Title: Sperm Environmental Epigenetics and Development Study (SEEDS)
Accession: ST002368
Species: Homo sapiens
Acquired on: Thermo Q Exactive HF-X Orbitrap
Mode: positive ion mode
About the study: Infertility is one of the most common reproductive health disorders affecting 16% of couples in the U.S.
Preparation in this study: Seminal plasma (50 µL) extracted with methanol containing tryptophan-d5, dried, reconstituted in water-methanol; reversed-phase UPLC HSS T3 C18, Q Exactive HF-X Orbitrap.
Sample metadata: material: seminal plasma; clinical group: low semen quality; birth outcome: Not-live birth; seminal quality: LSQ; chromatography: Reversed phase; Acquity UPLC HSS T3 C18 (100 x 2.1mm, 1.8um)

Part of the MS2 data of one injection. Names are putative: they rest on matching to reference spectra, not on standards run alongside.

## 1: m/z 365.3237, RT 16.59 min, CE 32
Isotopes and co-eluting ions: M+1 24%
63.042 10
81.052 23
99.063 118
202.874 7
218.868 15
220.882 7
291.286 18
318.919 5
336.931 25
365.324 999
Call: Not annotated.

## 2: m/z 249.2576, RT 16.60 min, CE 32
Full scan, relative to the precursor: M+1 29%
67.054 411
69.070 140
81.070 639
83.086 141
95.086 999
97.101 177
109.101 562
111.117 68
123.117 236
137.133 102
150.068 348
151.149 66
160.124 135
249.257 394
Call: The ion is C18H33+. Confidence 1.00.
Peak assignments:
67.054: C5H7+ (loss of C13H26)
69.070: C5H9+ (loss of C13H24)
81.070: C6H9+ (loss of C12H24)
83.086: C6H11+ (loss of C12H22)
95.086: C7H11+ (loss of C11H22)
97.101: C7H13+ (loss of C11H20)
109.101: C8H13+ (loss of C10H20)
111.117: C8H15+ (loss of C10H18)
123.117: C9H15+ (loss of C9H18)
137.133: C10H17+ (loss of C8H16)
151.149: C11H19+ (loss of C7H14)
249.257: C18H33+ precursor

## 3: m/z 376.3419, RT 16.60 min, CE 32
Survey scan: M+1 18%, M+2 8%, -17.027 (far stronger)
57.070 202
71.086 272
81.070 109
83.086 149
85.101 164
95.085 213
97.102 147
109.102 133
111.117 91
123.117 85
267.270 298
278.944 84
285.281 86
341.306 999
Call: C21H42O4, [M+NH4]+: MG 18:0 or an isomer (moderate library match). Compound class: monoacylglycerol.
Peak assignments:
71.086: C5H11+
81.070: C6H9+
83.086: C6H11+
85.101: C6H13+
95.085: C7H11+
97.102: C7H13+
109.102: C8H13+
111.117: C8H15+
123.117: C9H15+
341.306: C21H41O3+ (loss of H2O + NH3)

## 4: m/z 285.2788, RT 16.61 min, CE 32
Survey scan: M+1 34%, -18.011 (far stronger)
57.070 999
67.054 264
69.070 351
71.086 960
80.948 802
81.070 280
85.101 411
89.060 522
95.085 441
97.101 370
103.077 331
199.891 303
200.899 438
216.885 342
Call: Ion C18H37O2+, likely [M+H]+ of C18H36O2; structure open. Class: Fatty Acyls. Confidence 0.94.
Peak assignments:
57.070: C4H9+
67.054: C5H7+
69.070: C5H9+
71.086: C5H11+
81.070: C6H9+
85.101: C6H13+
95.085: C7H11+ (loss of C11H26O2)
97.101: C7H13+ (loss of C11H24O2)

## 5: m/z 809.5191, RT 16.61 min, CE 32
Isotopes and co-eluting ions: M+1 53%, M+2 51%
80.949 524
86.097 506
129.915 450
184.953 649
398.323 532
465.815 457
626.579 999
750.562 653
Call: No annotation.

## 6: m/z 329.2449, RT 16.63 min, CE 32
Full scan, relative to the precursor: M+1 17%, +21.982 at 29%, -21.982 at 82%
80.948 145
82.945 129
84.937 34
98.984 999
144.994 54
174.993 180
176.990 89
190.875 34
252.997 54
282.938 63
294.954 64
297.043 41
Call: The ion is C20H34NaO2+. Another ion of the same compound would help confirm this. Confidence 0.97.

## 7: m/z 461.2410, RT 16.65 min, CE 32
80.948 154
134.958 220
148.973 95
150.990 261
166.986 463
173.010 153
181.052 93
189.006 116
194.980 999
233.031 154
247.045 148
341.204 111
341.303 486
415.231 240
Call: Not annotated.

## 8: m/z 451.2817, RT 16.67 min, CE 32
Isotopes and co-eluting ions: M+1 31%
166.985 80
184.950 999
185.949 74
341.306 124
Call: Not annotated.
